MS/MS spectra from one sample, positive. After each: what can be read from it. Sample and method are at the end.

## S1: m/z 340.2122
strong (>30%): 105.0685 131.0857 185.1327 [C14H17+] 199.1483 [C15H19+] 209.1328 [C16H17+] 227.1434 [C16H19O+] 255.1382 [C17H19O2+ loss of CH11NO3] 259.1693 [C17H23O2+ loss of CH7NO3] 273.1486 [C17H21O3+ loss of CH9NO2] 323.1850 [C18H27O5+ loss of NH3]
medium (5-30%): 112.1107 115.0740 119.0856 [C9H11+] 143.0857 [C11H11+] 145.1013 157.1014 [C12H13+] 169.1012 [C13H13+] 183.1171 [C14H15+] 213.1275 [C15H17O+] 245.1539 [C16H21O2+ loss of C2H9NO3] 287.1641 [C18H23O3+ loss of 2 H2O + NH3] 305.1741
Call: Ion formula C18H30NO5+; adduct and structure open. Confidence 1.00. RT = 412 s

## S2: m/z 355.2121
strong (>30%): 255.1381 [C17H19O2+] 273.1486 [C17H21O3+ loss of C2H10O3]
medium (5-30%): 121.0649 [C8H9O+] 123.0805 [C8H11O+] 145.1013 147.0805 [C10H11O+] 151.0755 [C9H11O2+] 161.0963 [C11H13O+] 173.0963 [C12H13O+] 177.0911 [C11H13O2+] 185.1326 [C14H17+] 199.1483 201.1638 [C15H21+] 209.1327 [C16H17+] 211.1483 [C16H19+] 215.1434 227.1433 [C16H19O+] 229.1589 [C16H21O+] 243.1381 [C16H19O2+] 245.1537 [C16H21O2+] 275.1641 [C17H23O3+ loss of C2H8O3] 305.1745 [C18H25O4+ loss of CH6O2]
Call: Likely formula C19H30O6 ([M+H]+, ion C19H31O6+). Confidence 0.97. RT = 413 s

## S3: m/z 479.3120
strong (>30%): 124.0759 [C7H10NO+] 168.0658 [C8H10NO3+] 314.2477 [C21H32NO+] 401.2805 [C24H37N2O3+ loss of C2H6O3] 461.3018 [C26H41N2O5+ loss of H2O]
medium (5-30%): 81.0701 [C6H9+] 95.0856 [C7H11+] 107.0857 [C8H11+] 109.1014 [C8H13+] 176.1073 [C11H14NO+] 182.0816 [C9H12NO3+] 190.1228 [C12H16NO+] 204.1387 [C13H18NO+] 216.1025 [C13H14NO2+] 232.1696 [C15H22NO+] 234.1126 [C13H16NO3+] 258.1854 [C17H24NO+] 260.1646 [C16H22NO2+] 277.1546 [C15H21N2O3+] 323.2329 [C18H31N2O3+] 330.2428 [C21H32NO2+] 340.2272
Call: Ion formula C26H43N2O6+; adduct and structure open. Confidence 1.00. RT = 416 s

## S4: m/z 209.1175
strong (>30%): 149.0963 [C10H13O+ loss of C2H4O2] 177.0912 [C11H13O2+ loss of CH4O]
medium (5-30%): 93.0700 [C7H9+] 107.0856 [C8H11+] 121.1013 [C9H13+ loss of C3H4O3] 125.0962 [C8H13O+ loss of C4H4O2] 131.0856 133.1013 [C10H13+ loss of C2H4O3] 135.1169 [C10H15+ loss of C2H2O3]
weak (<5%): 81.0701 91.0542 95.0855 99.0441 99.0805 [C6H11O+] 105.0699 [C8H9+] 119.0856 135.0806 [C9H11O+ loss of C3H6O2] 151.1118 163.1483 173.1326 191.1431 209.1172 [C12H17O3+ (precursor)]
Call: Ion formula C12H17O3+; adduct and structure open. Confidence 1.00. RT = 419 s

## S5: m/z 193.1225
strong (>30%): 193.1225 [C12H17O2+ (precursor)]
medium (5-30%): 81.0701 [C6H9+] 91.0543 [C7H7+] 93.0700 [C7H9+] 95.0856 [C7H11+ loss of C5H6O2] 105.0700 [C8H9+ loss of C4H8O2] 107.0856 [C8H11+ loss of C4H6O2] 109.1013 [C8H13+ loss of C4H4O2] 119.0857 [C9H11+ loss of C3H6O2] 121.1013 [C9H13+ loss of C3H4O2] 123.1169 [C9H15+ loss of C3H2O2] 133.0649 [C9H9O+ loss of C3H8O] 133.1013 [C10H13+ loss of C2H4O2] 135.1169 [C10H15+ loss of C2H2O2] 147.0806 [C10H11O+ loss of C2H6O] 147.1170 [C11H15+ loss of CH2O2] 151.0757 [C9H11O2+ loss of C3H6] 151.1119 [C10H15O+ loss of C2H2O] 165.1276 [C11H17O+ loss of CO] 175.1120 [C12H15O+ loss of H2O]
weak (<5%): 149.0963 [C10H13O+ loss of C2H4O] 175.1481
Call: Ion formula C12H17O2+; adduct and structure open. Confidence 1.00. RT = 420 s

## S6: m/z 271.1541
strong (>30%): 175.1120 [C12H15O+ loss of C2H8O4] 179.1069 [C11H15O2+ loss of C3H8O3] 193.1225 [C12H17O2+ loss of C2H6O3] 203.1068 [C13H15O2+ loss of CH8O3] 221.1176 [C13H17O3+ loss of CH6O2] 253.1436 [C14H21O4+ loss of H2O]
medium (5-30%): 99.0441 [C5H7O2+] 111.0805 [C7H11O+] 115.0391 [C5H7O3+] 119.0857 [C9H11+] 125.0598 [C7H9O2+] 127.0755 [C7H11O2+] 133.1013 [C10H13+] 137.0599 [C8H9O2+] 157.1014 [C12H13+] 161.0963 [C11H13O+] 165.0913 [C10H13O2+] 189.0913 [C12H13O2+ loss of C2H10O3] 197.1328 211.1330 [C12H19O3+ loss of C2H4O2] 239.1275 [C13H19O4+ loss of CH4O] 271.1547 [C14H23O5+ (precursor)]
Call: Ion formula C14H23O5+; adduct and structure open. Confidence 1.00. RT = 421 s

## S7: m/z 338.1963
strong (>30%): 209.1326 [C16H17+] 225.1275 [C16H17O+] 243.1380 [C16H19O2+ loss of C2H9NO3] 253.1223 [C17H17O2+ loss of CH11NO3] 261.1485 [C16H21O3+ loss of C2H7NO2] 271.1328 [C17H19O3+ loss of CH9NO2] 289.1432 [C17H21O4+ loss of CH7NO] 321.1696 [C18H25O5+ loss of NH3]
medium (5-30%): 105.0699 [C8H9+] 135.0804 [C9H11O+] 143.0856 [C11H11+] 157.1013 [C12H13+] 169.1012 [C13H13+] 171.1168 [C13H15+] 183.1169 [C14H15+] 197.1325 [C15H17+] 199.1481 [C15H19+] 201.1274 [C14H17O+] 207.1172 [C16H15+] 215.1431 [C15H19O+] 227.1431 [C16H19O+] 303.1586 [C18H23O4+ loss of H2O + NH3]
Call: Likely formula C18H24O5 ([M+NH4]+, ion C18H28NO5+). Confidence 0.97. RT = 423 s

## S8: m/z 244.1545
strong (>30%): 149.0963 [C10H13O+ loss of C2H9NO3] 151.1119 [C10H15O+ loss of C2H7NO3] 177.0912 [C11H13O2+ loss of CH9NO2] 195.1018 [C11H15O3+ loss of CH7NO] 213.1124 [C11H17O4+ loss of CH5N] 227.1281 [C12H19O4+ loss of NH3]
medium (5-30%): 111.0442 [C6H7O2+] 113.0598 [C6H9O2+] 121.1013 [C9H13+] 131.0856 133.1013 [C10H13+] 167.1069 [C10H15O2+ loss of C2H7NO2]
weak (<5%): 81.0702 93.0699 95.0857 105.0700 107.0857 109.0649 109.1014 135.0805 139.1120 209.1176
Call: Ion formula C12H22NO4+; adduct and structure open. Confidence 1.00. RT = 424 s

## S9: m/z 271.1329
strong (>30%): 161.0963 [C11H13O+] 175.1120 [C12H15O+ loss of C5H4O2] 179.1069 [C11H15O2+ loss of C6H4O] 193.1226 197.1328 [C15H17+ loss of C2H2O3] 203.1068 [C13H15O2+ loss of C4H4O] 221.1174 [C13H17O3+ loss of C4H2] 253.1428 271.1328 [C17H19O3+ (precursor)]
medium (5-30%): 99.0442 [C5H7O2+] 105.0700 [C8H9+] 109.0650 [C7H9O+] 115.0391 [C5H7O3+] 115.0755 [C6H11O2+] 119.0857 [C9H11+] 133.1014 [C10H13+] 137.0599 [C8H9O2+] 157.1012 [C12H13+] 165.0913 [C10H13O2+] 183.1169 [C14H15+ loss of C3H4O3] 211.1327 211.1488
Call: Ion formula C17H19O3+; adduct and structure open. Confidence 0.98. RT = 425 s

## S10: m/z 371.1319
strong (>30%): 271.0789 [C10H16NaO7+] 371.1318 [C15H24NaO9+ (precursor)]
medium (5-30%): 101.0598 [C5H9O2+] 141.0523 [C5H10NaO3+] 225.0736 [C9H14NaO5+] 297.0580 [C11H14NaO8+ loss of C4H10O] 325.1259 [C14H22NaO7+ loss of CH2O2]
weak (<5%): 109.0649 115.0754 119.0855 151.0003 181.0838 [C8H14NaO3+] 183.0632 [C7H12NaO4+] 197.0058 207.0631 [C9H12NaO4+] 251.0527 253.0683 [C10H14NaO6+] 255.0477 [C9H12NaO7+] 279.0476 285.0943 [C11H18NaO7+ loss of C4H6O2] 315.0684 353.1206
Call: Likely formula C15H24O9 ([M+Na]+, ion C15H24NaO9+). Class: Carboxylic acids and derivatives. Confidence 0.99. RT = 425 s

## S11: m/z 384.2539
strong (>30%): 268.1698 [C18H22NO+] 324.2324 [C22H30NO+ loss of C2H4O2] 384.2541 [C24H34NO3+ (precursor)]
medium (5-30%): 93.0699 [C7H9+] 107.0856 [C8H11+] 121.1013 [C9H13+] 149.0963 [C10H13O+] 181.1223 [C11H17O2+] 188.1068 [C12H14NO+] 212.1069 [C14H14NO+] 226.1227 [C15H16NO+] 239.0550 240.1389 [C16H18NO+] 242.1534 [C16H20NO+] 255.1619 [C17H21NO+•] 269.1775 [C18H23NO+•] 271.1335 [C17H19O3+] 289.1434 335.1496 343.1523 349.1647 349.2024
Call: Ion formula C24H34NO3+; adduct and structure open. Confidence 0.99. RT = 426 s

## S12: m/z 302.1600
strong (>30%): 267.1228 [C14H19O5+ loss of H2O + NH3] 285.1332 [C14H21O6+ loss of NH3]
medium (5-30%): 95.0492 [C6H7O+] 127.0754 [C7H11O2+] 155.0704 [C8H11O3+] 179.1068 [C11H15O2+] 181.0861 [C10H13O3+] 197.1173 [C11H17O3+] 225.1124 [C12H17O4+ loss of C2H7NO2] 302.1603 [C14H24NO6+ (precursor)]
weak (<5%): 99.0804 141.0548 145.0860 161.0963 189.0912 207.1017 [C12H15O3+ loss of C2H9NO3] 217.0865 221.1172 235.0968 239.1280 241.1434 249.1122
Call: Likely formula C14H20O6 ([M+NH4]+, ion C14H24NO6+). Confidence 1.00. RT = 426 s

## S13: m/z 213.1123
strong (>30%): 109.0649 [C7H9O+] 169.0861 [C9H13O3+ loss of C2H4O]
medium (5-30%): 81.0701 [C6H9+] 93.0700 [C7H9+] 107.0856 [C8H11+] 109.1012 [C8H13+] 135.0805 [C9H11O+ loss of C2H6O3] 141.0910 [C8H13O2+ loss of C3H4O2] 153.0912 [C9H13O2+ loss of C2H4O2]
weak (<5%): 79.0544 97.0648 99.0805 111.0805 121.0649 123.0805 125.0962 [C8H13O+ loss of C3H4O3] 149.0962 [C10H13O+ loss of CH2O2 + H2O] 163.0756 [C10H11O2+ loss of CH6O2] 167.1069 181.0860 195.1015 213.1115 [C11H17O4+ (precursor)]
Call: Ion formula C11H17O4+; adduct and structure open. Confidence 1.00. RT = 426 s

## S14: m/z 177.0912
strong (>30%): 121.0649 [C8H9O+ loss of C3H4O] 149.0963 [C10H13O+ loss of CO] 177.0912 [C11H13O2+ (precursor)]
medium (5-30%): 91.0543 [C7H7+ loss of C4H6O2] 93.0700 [C7H9+ loss of C4H4O2] 105.0700 [C8H9+ loss of C3H4O2] 107.0856 [C8H11+ loss of C3H2O2] 121.1012 [C9H13+ loss of C2O2] 131.0856 133.0649 [C9H9O+ loss of C2H4O] 159.0807 [C11H11O+ loss of H2O]
weak (<5%): 79.0545 107.0492 117.0700 119.0856 133.1009 135.0804 139.0755 145.0650 147.0805 149.0234 159.1173
Call: Ion formula C11H13O2+; adduct and structure open. Confidence 0.99. Possibly an in-source product of S8. RT = 427 s

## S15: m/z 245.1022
strong (>30%): 129.0183 [C5H5O4+] 143.0340 [C6H7O4+]
medium (5-30%): 101.0234 [C4H5O3+] 119.0340 [C4H7O4+] 139.0027 185.0810 [C9H13O4+ loss of C2H4O2]
weak (<5%): 87.0078 111.0077 [C5H3O3+] 153.0911 157.0133 181.0862
Call: Ion formula C11H17O6+; adduct and structure open. Class: Carboxylic acids and derivatives. Confidence 1.00. RT = 430 s

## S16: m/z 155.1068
strong (>30%): 109.1012 [C8H13+ loss of CH2O2] 155.1066 [C9H15O2+ (precursor)]
medium (5-30%): 81.0700 [C6H9+ loss of C3H6O2] 113.0596 [C6H9O2+ loss of C3H6] 137.0961 [C9H13O+ loss of H2O]
weak (<5%): 95.0491 95.0855 99.0804
Call: Ion formula C9H15O2+; adduct and structure open. Confidence 1.00. RT = 430 s

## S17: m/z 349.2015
strong (>30%): 101.0598 [C5H9O2+] 349.2004 [C20H29O5+ (precursor)]
medium (5-30%): 81.0702 [C6H9+] 93.0700 [C7H9+] 95.0856 [C7H11+] 105.0700 [C8H9+] 107.0856 [C8H11+] 109.1013 [C8H13+] 119.0855 [C9H11+] 129.0184 [C5H5O4+] 131.0857 135.0805 [C9H11O+] 145.1013 151.0757 [C9H11O2+] 157.1016 [C12H13+] 159.1172 [C12H15+] 171.1172 [C13H15+] 211.1122 229.1221 [C15H17O2+] 285.1852 [C19H25O2+ loss of CH2O2 + H2O] 313.1785 331.1906 [C20H27O4+ loss of H2O]
Call: Likely formula C20H28O5 ([M+H]+, ion C20H29O5+). Confidence 0.79. RT = 431 s

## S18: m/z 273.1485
strong (>30%): 145.1013 255.1382 [C17H19O2+ loss of H2O] 273.1485 [C17H21O3+ (precursor)]
medium (5-30%): 81.0701 [C6H9+] 93.0700 [C7H9+] 95.0856 [C7H11+] 105.0699 [C8H9+] 107.0856 [C8H11+] 123.0805 [C8H11O+] 131.0856 155.1067 [C9H15O2+] 157.1013 [C12H13+] 173.0962 [C12H13O+] 181.1225 [C11H17O2+ loss of C6H4O] 185.1325 [C14H17+ loss of C3H4O3] 191.1067 [C12H15O2+ loss of C5H6O] 199.1483 [C15H19+ loss of C2H2O3] 209.0964 [C15H13O+ loss of C2H8O2] 209.1329 [C16H17+ loss of CH2O2 + H2O] 213.1280 [C15H17O+ loss of C2H4O2] 223.1316 227.1433 [C16H19O+ loss of CH2O2]
Call: Ion formula C17H21O3+; adduct and structure open. Confidence 1.00. RT = 433 s

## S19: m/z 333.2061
strong (>30%): 107.0856 [C8H11+] 109.1013 [C8H13+] 119.0856 [C9H11+] 131.0857 143.0856 [C11H11+] 145.1013 157.1012 [C12H13+] 171.1170 [C13H15+] 173.0964 [C12H13O+] 191.1071 [C12H15O2+] 195.1171 199.1118 [C14H15O+] 213.1273 [C15H17O+] 219.1017 [C13H15O3+] 223.1121 227.1068 241.1219 251.1275 [C14H19O4+ loss of C6H10] 255.1377 [C17H19O2+ loss of C3H10O2] 297.1848 [C20H25O2+ loss of 2 H2O] 315.1956 [C20H27O3+ loss of H2O] 333.2062 [C20H29O4+ (precursor)]
Call: Ion formula C20H29O4+; adduct and structure open. Confidence 1.00. RT = 433 s

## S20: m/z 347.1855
strong (>30%): 109.1013 [C8H13+] 129.0184 [C5H5O4+] 329.1749 [C20H25O4+ loss of H2O] 347.1842 [C20H27O5+ (precursor)]
medium (5-30%): 81.0700 [C6H9+] 93.0699 [C7H9+] 95.0855 [C7H11+] 99.0443 [C5H7O2+] 105.0698 [C8H9+] 107.0855 [C8H11+] 119.0856 [C9H11+] 131.0856 145.1012 157.1013 [C12H13+] 171.1166 [C13H15+] 173.0962 [C12H13O+] 183.1168 [C14H15+] 209.1330 [C16H17+] 283.1688 [C19H23O2+ loss of CH2O2 + H2O] 287.1642 [C18H23O3+ loss of C2H4O2] 301.1795 [C19H25O3+ loss of CH2O2] 311.1637 [C20H23O3+ loss of 2 H2O]
Call: Ion formula C20H27O5+; adduct and structure open. Confidence 0.99. RT = 434 s

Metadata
Source given for the study: environmental samples
Acquired on: Q Exactive
Material: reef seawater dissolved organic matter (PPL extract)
Extract: solid-phase extraction (PPL)
Setting: coral reef, Moorea
Data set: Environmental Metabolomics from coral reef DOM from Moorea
